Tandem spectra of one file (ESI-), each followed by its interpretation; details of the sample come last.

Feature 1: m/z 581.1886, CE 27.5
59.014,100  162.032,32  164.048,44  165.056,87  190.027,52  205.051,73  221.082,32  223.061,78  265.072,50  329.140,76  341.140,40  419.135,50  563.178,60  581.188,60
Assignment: The ion is C27H33O14-. Confidence 0.97.
Peak formulas, by exact mass: 59.014 C2H3O2-; 162.032 C9H6O3-•; 164.048 C9H8O3-•; 165.056 C9H9O3-; 190.027 C10H6O4-•; 205.051 C11H9O4-; 221.082 C12H13O4-; 223.061 C11H11O5-; 265.072 C13H13O6-; 329.140 C19H21O5-; 341.140 C20H21O5-; 419.135 C21H23O9-; 563.178 C27H31O13- (H2O lost); 581.188 precursor

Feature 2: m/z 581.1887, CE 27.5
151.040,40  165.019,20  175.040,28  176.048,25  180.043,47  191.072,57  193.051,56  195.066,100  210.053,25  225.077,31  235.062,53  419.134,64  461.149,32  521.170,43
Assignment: The ion is C27H33O14-. Confidence 0.98.
Peak formulas, by exact mass: 151.040 C8H7O3-; 165.019 C8H5O4-; 175.040 C10H7O3-; 176.048 C10H8O3-•; 180.043 C9H8O4-•; 191.072 C11H11O3-; 193.051 C10H9O4-; 195.066 C10H11O4-; 210.053 C10H10O5-•; 225.077 C11H13O5-; 235.062 C12H11O5-; 419.134 C21H23O9-

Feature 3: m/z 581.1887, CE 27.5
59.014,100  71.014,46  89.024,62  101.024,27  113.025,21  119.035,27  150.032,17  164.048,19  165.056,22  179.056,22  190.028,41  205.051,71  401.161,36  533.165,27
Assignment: The ion is C27H33O14-. Confidence 0.94.
Peak formulas, by exact mass: 59.014 C2H3O2-; 71.014 C3H3O2-; 89.024 C3H5O3-; 101.024 C4H5O3-; 113.025 C5H5O3-; 119.035 C4H7O4-; 150.032 C8H6O3-•; 164.048 C9H8O3-•; 165.056 C9H9O3-; 179.056 C6H11O6-; 190.028 C10H6O4-•; 205.051 C11H9O4-; 401.161 C22H25O7-; 533.165 C26H29O12- (CH4O2 lost)

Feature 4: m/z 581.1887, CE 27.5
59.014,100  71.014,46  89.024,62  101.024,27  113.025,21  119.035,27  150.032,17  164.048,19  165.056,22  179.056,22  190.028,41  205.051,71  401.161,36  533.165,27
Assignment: The ion is C27H33O14-. Confidence 0.94.
Peak formulas, by exact mass: 59.014 C2H3O2-; 71.014 C3H3O2-; 89.024 C3H5O3-; 101.024 C4H5O3-; 113.025 C5H5O3-; 119.035 C4H7O4-; 150.032 C8H6O3-•; 164.048 C9H8O3-•; 165.056 C9H9O3-; 179.056 C6H11O6-; 190.028 C10H6O4-•; 205.051 C11H9O4-; 401.161 C22H25O7-; 533.165 C26H29O12- (CH4O2 lost)

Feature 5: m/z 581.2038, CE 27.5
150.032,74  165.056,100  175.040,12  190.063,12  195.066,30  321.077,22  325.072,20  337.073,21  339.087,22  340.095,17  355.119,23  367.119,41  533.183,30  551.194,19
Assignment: Ion C31H33O11-, likely [M-H]- of C31H34O11; structure open. Confidence 0.98.
Structure candidates for C31H34O11 [M-H]-, most likely first: buddlenol A, COc1cc(C(O)C(CO)Oc2c(OC)cc(C3Oc4c(OC)cc(C=CC=O)cc4C3CO)cc2OC)ccc1O (0.44); other (0.56)
Peak formulas, by exact mass: 150.032 C8H6O3-•; 165.056 C9H9O3-; 175.040 C10H7O3-; 190.063 C11H10O3-•; 195.066 C10H11O4-; 321.077 C19H13O5-; 325.072 C18H13O6-; 337.073 C19H13O6-; 339.087 C19H15O6-; 340.095 C19H16O6-•; 355.119 C20H19O6-; 367.119 C21H19O6-; 533.183 C30H29O9- (CH4O2 lost); 551.194 C30H31O10- (CH2O lost)

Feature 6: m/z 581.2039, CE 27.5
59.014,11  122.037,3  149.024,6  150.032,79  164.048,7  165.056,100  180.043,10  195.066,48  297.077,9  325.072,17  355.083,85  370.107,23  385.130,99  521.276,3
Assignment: The ion is C31H33O11-. Confidence 0.99.
Peak formulas, by exact mass: 59.014 C2H3O2-; 149.024 C8H5O3-; 150.032 C8H6O3-•; 165.056 C9H9O3-; 195.066 C10H11O4-; 297.077 C17H13O5-; 325.072 C18H13O6-; 355.083 C19H15O7-; 370.107 C20H18O7-•; 385.130 C21H21O7-

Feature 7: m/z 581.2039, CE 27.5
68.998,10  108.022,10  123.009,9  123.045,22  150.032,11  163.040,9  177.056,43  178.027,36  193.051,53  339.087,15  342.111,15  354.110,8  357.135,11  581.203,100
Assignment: Ion C31H33O11-, likely [M-H]- of C31H34O11; structure open. Confidence 0.99.
Structure candidates for C31H34O11 [M-H]-, most likely first: COc1cc(C(=O)C(CO)Oc2c(OC)cc(C3Oc4c(OC)cc(C=CCO)cc4C3CO)cc2OC)ccc1O (in silico) (0.13); other (0.87)
Peak formulas, by exact mass: 68.998 C3HO2-; 108.022 C6H4O2-•; 123.045 C7H7O2-; 150.032 C8H6O3-•; 163.040 C9H7O3-; 177.056 C10H9O3-; 178.027 C9H6O4-•; 193.051 C10H9O4-; 339.087 C19H15O6-; 342.111 C19H18O6-•; 354.110 C20H18O6-•; 357.135 C20H21O6-; 581.203 precursor

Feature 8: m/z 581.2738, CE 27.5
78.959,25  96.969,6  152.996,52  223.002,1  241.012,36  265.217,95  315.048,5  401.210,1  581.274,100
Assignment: Fragments are those of a lysophosphatidylinositol. Mass fits LPI 17:2, C26H47O12P, as [M-H]-.
Peak formulas, by exact mass: 78.959 O3P-; 96.969 H2O4P-; 152.996 C3H6O5P-; 241.012 C6H10O8P-; 265.217 C17H29O2-; 581.274 precursor

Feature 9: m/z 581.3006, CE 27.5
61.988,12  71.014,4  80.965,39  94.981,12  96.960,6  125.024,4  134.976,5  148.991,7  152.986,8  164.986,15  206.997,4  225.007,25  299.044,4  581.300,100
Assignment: The ion is C27H49O11S-. Class: Glycerolipids. Confidence 0.99.
Peak formulas, by exact mass: 71.014 C3H3O2-; 80.965 HO3S-; 94.981 CH3O3S-; 96.960 HO4S-; 125.024 C6H5O3-; 134.976 C3H3O4S-; 148.991 C4H5O4S-; 152.986 C3H5O5S-; 164.986 C4H5O5S-; 206.997 C6H7O6S-; 225.007 C6H9O7S-; 299.044 C9H15O9S-; 581.300 precursor

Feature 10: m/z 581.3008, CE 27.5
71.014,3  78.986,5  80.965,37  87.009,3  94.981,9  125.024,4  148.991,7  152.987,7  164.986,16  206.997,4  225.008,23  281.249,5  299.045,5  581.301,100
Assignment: Ion C27H49O11S-, likely [M-H]- of C27H50O11S; structure open. Class: Glycerolipids. Confidence 0.99.
Peak formulas, by exact mass: 71.014 C3H3O2-; 78.986 CH3O2S-; 80.965 HO3S-; 87.009 C3H3O3-; 94.981 CH3O3S-; 125.024 C6H5O3-; 148.991 C4H5O4S-; 152.987 C3H5O5S-; 164.986 C4H5O5S-; 206.997 C6H7O6S-; 225.008 C6H9O7S-; 281.249 C18H33O2-; 299.045 C9H15O9S-; 581.301 precursor

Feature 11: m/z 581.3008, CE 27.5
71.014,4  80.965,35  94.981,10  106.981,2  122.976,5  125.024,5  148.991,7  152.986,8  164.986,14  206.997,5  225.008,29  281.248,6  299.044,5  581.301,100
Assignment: Ion C27H49O11S-, likely [M-H]- of C27H50O11S; structure open. Class: Glycerolipids. Confidence 0.99.
Peak formulas, by exact mass: 71.014 C3H3O2-; 80.965 HO3S-; 94.981 CH3O3S-; 106.981 C2H3O3S-; 122.976 C2H3O4S-; 125.024 C6H5O3-; 148.991 C4H5O4S-; 152.986 C3H5O5S-; 164.986 C4H5O5S-; 206.997 C6H7O6S-; 225.008 C6H9O7S-; 281.248 C18H33O2-; 299.044 C9H15O9S-; 581.301 precursor

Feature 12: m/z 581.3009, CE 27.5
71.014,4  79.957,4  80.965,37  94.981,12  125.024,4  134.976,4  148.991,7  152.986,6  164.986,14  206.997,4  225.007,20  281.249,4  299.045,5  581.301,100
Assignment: Ion C27H49O11S-, likely [M-H]- of C27H50O11S; structure open. Confidence 0.99.
Peak formulas, by exact mass: 71.014 C3H3O2-; 80.965 HO3S-; 94.981 CH3O3S-; 125.024 C6H5O3-; 134.976 C3H3O4S-; 148.991 C4H5O4S-; 152.986 C3H5O5S-; 164.986 C4H5O5S-; 206.997 C6H7O6S-; 225.007 C6H9O7S-; 281.249 C18H33O2-; 299.045 C9H15O9S-; 581.301 precursor

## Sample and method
Source given for the study: Coptis chinensis
Mass spectrometer: Q Exactive
Data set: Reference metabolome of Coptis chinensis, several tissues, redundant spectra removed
